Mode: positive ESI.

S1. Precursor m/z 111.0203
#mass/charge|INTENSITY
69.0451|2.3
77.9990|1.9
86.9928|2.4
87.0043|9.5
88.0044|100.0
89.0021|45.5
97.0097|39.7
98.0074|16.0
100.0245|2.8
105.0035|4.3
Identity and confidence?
Unknown. It comes off at 4.9 min.

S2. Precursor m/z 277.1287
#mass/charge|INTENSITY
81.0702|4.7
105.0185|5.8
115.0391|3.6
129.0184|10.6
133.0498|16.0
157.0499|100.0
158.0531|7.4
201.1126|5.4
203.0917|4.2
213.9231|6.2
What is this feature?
Best structure, with high confidence: Triethyl citrate, CCOC(=O)CC(O)(CC(=O)OCC)C(=O)OCC (C12H20O7, [M+H]+). Class: Carboxylic acids and derivatives. Confidence 0.90. It comes off at 3.5 min.
Peaks:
- 203.0917 = C9H15O5+ (loss of C3H6O2)
- 201.1126 = C10H17O4+ (loss of C2H4O3)
- 157.0499 = C7H9O4+
- 133.0498 = C5H9O4+
- 129.0184 = C5H5O4+
- 105.0185 = C3H5O4+
- 81.0702 = C6H9+
Possible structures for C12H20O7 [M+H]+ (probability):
- Triethyl citrate, CCOC(=O)CC(O)(CC(=O)OCC)C(=O)OCC: 0.90
- none of these: 0.10

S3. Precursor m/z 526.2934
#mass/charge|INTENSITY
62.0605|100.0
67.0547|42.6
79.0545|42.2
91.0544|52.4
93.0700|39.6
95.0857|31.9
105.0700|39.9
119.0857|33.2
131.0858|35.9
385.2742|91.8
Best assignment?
Level 3: LPE 22:6 | C27H44NO7P | [M+H]+. It comes off at 4.9 min.
Peaks:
- 385.2742 = C25H37O3+
- 131.0858 = C10H11+
- 119.0857 = C9H11+
- 105.0700 = C8H9+
- 95.0857 = C7H11+
- 93.0700 = C7H9+
- 91.0544 = C7H7+
- 79.0545 = C6H7+
- 67.0547 = C5H7+
- 62.0605 = C2H8NO+

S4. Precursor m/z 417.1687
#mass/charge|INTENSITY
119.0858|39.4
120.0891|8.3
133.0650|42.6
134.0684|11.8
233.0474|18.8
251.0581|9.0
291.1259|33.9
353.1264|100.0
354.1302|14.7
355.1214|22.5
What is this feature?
Unknown. It comes off at 5.0 min.

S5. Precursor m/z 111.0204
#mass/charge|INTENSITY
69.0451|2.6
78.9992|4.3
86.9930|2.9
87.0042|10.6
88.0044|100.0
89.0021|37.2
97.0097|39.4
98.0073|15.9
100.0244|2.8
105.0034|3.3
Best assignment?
Not annotated. It comes off at 4.3 min.

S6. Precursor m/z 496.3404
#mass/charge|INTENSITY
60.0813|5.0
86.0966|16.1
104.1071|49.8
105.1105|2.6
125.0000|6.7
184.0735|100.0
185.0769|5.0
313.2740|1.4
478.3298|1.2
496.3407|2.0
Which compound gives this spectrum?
Fragments are those of a lysophosphatidylcholine. Mass fits LPC 16:0, C24H50NO7P, as [M+H]+. It comes off at 5.0 min.
Peaks:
- 496.3407 = C24H51NO7P+ (precursor)
- 184.0735 = C5H15NO4P+
- 125.0000 = C2H6O4P+
- 104.1071 = C5H14NO+
- 86.0966 = C5H12N+
- 60.0813 = C3H10N+

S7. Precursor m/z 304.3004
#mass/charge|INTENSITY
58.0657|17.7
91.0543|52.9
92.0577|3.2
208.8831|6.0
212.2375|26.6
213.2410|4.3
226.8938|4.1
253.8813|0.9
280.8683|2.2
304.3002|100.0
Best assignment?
[M]+ of C21H38N: Benzododecinium, CCCCCCCCCCCC[N+](C)(C)Cc1ccccc1, or an isomer much like it. Class: Benzene and substituted derivatives. Confidence 0.95. It comes off at 4.9 min.
Peaks:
- 304.3002 = C21H38N+ (precursor)
- 212.2375 = C14H30N+ (loss of C7H8)
- 91.0543 = C7H7+
- 58.0657 = C3H8N+
Possible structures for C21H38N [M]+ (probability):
- Benzododecinium, CCCCCCCCCCCC[N+](C)(C)Cc1ccccc1: 0.95
- none of these: 0.05

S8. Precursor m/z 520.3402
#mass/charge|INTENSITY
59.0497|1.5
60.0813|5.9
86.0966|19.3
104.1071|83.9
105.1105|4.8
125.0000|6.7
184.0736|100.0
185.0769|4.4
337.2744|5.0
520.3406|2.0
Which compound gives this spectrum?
lysophosphatidylcholine; LPC 18:2; C26H50NO7P; [M+H]+. It comes off at 4.9 min.
Peaks:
- 520.3406 = C26H51NO7P+ (precursor)
- 337.2744 = C21H37O3+
- 184.0736 = C5H15NO4P+
- 125.0000 = C2H6O4P+
- 104.1071 = C5H14NO+
- 86.0966 = C5H12N+
- 60.0813 = C3H10N+

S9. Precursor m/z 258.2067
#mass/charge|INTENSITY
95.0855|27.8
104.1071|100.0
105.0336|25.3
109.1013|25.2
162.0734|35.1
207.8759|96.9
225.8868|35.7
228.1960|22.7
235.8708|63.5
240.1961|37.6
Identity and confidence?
Composition C14H28NO3+; not identified further. Confidence 0.93. It comes off at 3.9 min.
Peaks:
- 240.1961 = C14H26NO2+ (loss of H2O)
- 228.1960 = C13H26NO2+ (loss of CH2O)
- 109.1013 = C8H13+
- 105.0336 = C7H5O+
- 95.0855 = C7H11+

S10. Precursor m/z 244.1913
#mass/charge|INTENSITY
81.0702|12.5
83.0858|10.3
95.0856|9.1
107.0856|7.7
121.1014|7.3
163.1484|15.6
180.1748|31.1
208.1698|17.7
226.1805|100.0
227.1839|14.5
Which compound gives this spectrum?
C13H26NO3+; most likely C13H25NO3 as [M+H]+. No structure assigned. Class: Fatty Acyls. Confidence 0.98. It comes off at 3.6 min.
Peaks:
- 226.1805 = C13H24NO2+ (loss of H2O)
- 208.1698 = C13H22NO+ (loss of 2 H2O)
- 180.1748 = C12H22N+ (loss of CH2O2 + H2O)
- 163.1484 = C12H19+ (loss of CH7NO3)
- 121.1014 = C9H13+
- 107.0856 = C8H11+
- 95.0856 = C7H11+
- 83.0858 = C6H11+
- 81.0702 = C6H9+
Possible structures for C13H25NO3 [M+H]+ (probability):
- 13-amino-13-oxotridecanoic acid, NC(=O)CCCCCCCCCCCC(=O)O (in silico): 0.21
- none of these: 0.79

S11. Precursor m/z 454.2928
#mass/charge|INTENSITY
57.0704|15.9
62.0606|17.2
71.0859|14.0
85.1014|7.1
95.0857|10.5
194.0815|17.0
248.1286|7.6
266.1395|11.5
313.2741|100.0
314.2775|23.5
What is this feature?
lysophosphatidylethanolamine; LPE 16:0; C21H44NO7P; [M+H]+. It comes off at 4.9 min.
Peaks:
- 313.2741 = C19H37O3+
- 248.1286 = C14H18NO3+
- 194.0815 = C10H12NO3+
- 95.0857 = C7H11+
- 85.1014 = C6H13+
- 71.0859 = C5H11+
- 62.0606 = C2H8NO+
- 57.0704 = C4H9+

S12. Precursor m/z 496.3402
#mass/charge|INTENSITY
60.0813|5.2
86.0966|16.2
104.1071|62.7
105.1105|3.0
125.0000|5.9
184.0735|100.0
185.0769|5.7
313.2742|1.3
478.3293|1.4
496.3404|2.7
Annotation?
lysophosphatidylcholine; LPC 16:0; C24H50NO7P; [M+H]+. The spectrum gives chain length, not branching or attachment site. It comes off at 4.6 min.
Peaks:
- 496.3404 = C24H51NO7P+ (precursor)
- 184.0735 = C5H15NO4P+
- 125.0000 = C2H6O4P+
- 104.1071 = C5H14NO+
- 86.0966 = C5H12N+
- 60.0813 = C3H10N+

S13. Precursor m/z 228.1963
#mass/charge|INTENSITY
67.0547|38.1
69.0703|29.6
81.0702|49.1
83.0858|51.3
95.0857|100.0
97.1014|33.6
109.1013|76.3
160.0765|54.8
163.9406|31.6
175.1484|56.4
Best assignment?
Composition C13H26NO2+; not identified further. Confidence 0.99. It comes off at 3.3 min.
Peaks:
- 175.1484 = C13H19+ (loss of 2 H2O + NH3)
- 109.1013 = C8H13+
- 97.1014 = C7H13+
- 95.0857 = C7H11+
- 83.0858 = C6H11+
- 81.0702 = C6H9+
- 69.0703 = C5H9+
- 67.0547 = C5H7+

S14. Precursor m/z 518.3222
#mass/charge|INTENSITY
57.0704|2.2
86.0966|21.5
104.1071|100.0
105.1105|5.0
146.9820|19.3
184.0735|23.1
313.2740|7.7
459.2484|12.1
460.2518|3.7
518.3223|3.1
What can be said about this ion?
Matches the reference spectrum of LPC 16:0: C24H50NO7P, ion [M+Na]+. Compound class: lysophosphatidylcholine. It comes off at 5.0 min.
Peaks:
- 518.3223 = C24H50NNaO7P+ (precursor)
- 459.2484 = C21H41NaO7P+ (loss of C3H9N)
- 313.2740 = C19H37O3+
- 146.9820 = C2H5NaO4P+
- 104.1071 = C5H14NO+
- 86.0966 = C5H12N+
- 57.0704 = C4H9+

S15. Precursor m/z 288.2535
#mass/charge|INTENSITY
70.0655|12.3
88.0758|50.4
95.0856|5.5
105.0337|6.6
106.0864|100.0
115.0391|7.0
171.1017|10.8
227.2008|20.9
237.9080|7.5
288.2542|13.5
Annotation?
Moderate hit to Lauryl diethanolamide, CCCCCCCCCCCC(=O)N(CCO)CCO; C16H33NO3 as [M+H]+. The formula is firmer than the structure. Chain isomers are possible. (Lipids and lipid-like molecules > Fatty Acyls). It comes off at 4.6 min.
Peaks:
- 288.2542 = C16H34NO3+ (precursor)
- 227.2008 = C14H27O2+ (loss of C2H7NO)
- 106.0864 = C4H12NO2+
- 95.0856 = C7H11+
- 88.0758 = C4H10NO+
- 70.0655 = C4H8N+

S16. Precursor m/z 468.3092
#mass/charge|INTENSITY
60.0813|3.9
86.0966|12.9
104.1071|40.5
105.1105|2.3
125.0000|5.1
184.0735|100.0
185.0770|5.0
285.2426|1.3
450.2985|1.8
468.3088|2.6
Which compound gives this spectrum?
[M+H]+ of LPC 14:0, C22H46NO7P (rule-based lipid annotation). It comes off at 4.5 min.
Peaks:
- 468.3088 = C22H47NO7P+ (precursor)
- 184.0735 = C5H15NO4P+
- 125.0000 = C2H6O4P+
- 104.1071 = C5H14NO+
- 86.0966 = C5H12N+

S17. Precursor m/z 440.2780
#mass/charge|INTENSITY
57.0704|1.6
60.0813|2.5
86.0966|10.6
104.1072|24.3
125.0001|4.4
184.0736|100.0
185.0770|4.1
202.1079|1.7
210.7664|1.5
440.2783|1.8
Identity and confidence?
Level 3: LPC 12:0 | C20H42NO7P | [M+H]+. It comes off at 3.9 min.
Peaks:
- 440.2783 = C20H43NO7P+ (precursor)
- 184.0736 = C5H15NO4P+
- 125.0001 = C2H6O4P+
- 104.1072 = C5H14NO+
- 86.0966 = C5H12N+

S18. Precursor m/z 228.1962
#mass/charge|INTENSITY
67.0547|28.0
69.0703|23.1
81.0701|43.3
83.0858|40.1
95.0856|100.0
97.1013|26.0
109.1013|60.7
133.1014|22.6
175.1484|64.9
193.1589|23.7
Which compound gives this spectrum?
Composition C13H26NO2+; not identified further. Confidence 1.00. It comes off at 4.0 min.
Peaks:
- 193.1589 = C13H21O+ (loss of H2O + NH3)
- 175.1484 = C13H19+ (loss of 2 H2O + NH3)
- 133.1014 = C10H13+ (loss of C3H13NO2)
- 109.1013 = C8H13+
- 97.1013 = C7H13+
- 95.0856 = C7H11+
- 83.0858 = C6H11+
- 81.0701 = C6H9+
- 69.0703 = C5H9+
- 67.0547 = C5H7+

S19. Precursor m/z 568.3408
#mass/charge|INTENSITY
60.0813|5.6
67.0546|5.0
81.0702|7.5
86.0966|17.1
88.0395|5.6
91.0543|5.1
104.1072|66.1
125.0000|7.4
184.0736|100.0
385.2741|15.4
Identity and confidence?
lysophosphatidylcholine; LPC 22:6; C30H50NO7P; [M+H]+. It comes off at 4.9 min.
Peaks:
- 385.2741 = C25H37O3+
- 184.0736 = C5H15NO4P+
- 125.0000 = C2H6O4P+
- 104.1072 = C5H14NO+
- 91.0543 = C7H7+
- 88.0395 = C3H6NO2+
- 86.0966 = C5H12N+
- 81.0702 = C6H9+
- 67.0546 = C5H7+
- 60.0813 = C3H10N+

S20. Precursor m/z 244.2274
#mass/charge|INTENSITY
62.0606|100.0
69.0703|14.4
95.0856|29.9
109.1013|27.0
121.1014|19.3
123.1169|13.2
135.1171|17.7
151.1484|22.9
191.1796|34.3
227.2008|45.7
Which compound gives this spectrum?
NAE 12:0, C14H29NO2, [M+H]+; N-acylethanolamine by its class-specific fragments. It comes off at 4.7 min.
Peaks:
- 227.2008 = C14H27O2+ (loss of NH3)
- 191.1796 = C14H23+ (loss of 2 H2O + NH3)
- 151.1484 = C11H19+ (loss of C3H11NO2)
- 123.1169 = C9H15+
- 121.1014 = C9H13+
- 109.1013 = C8H13+
- 95.0856 = C7H11+
- 69.0703 = C5H9+
- 62.0606 = C2H8NO+

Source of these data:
Organism or sample type: Mus musculus
Instrument: Q Exactive
Preparation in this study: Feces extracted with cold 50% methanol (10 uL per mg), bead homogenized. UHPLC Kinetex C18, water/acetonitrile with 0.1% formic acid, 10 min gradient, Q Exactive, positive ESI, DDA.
Method: C18 positive mode DDA Q Exactive
Dataset: Maternal Infant Mouse Antibiotics
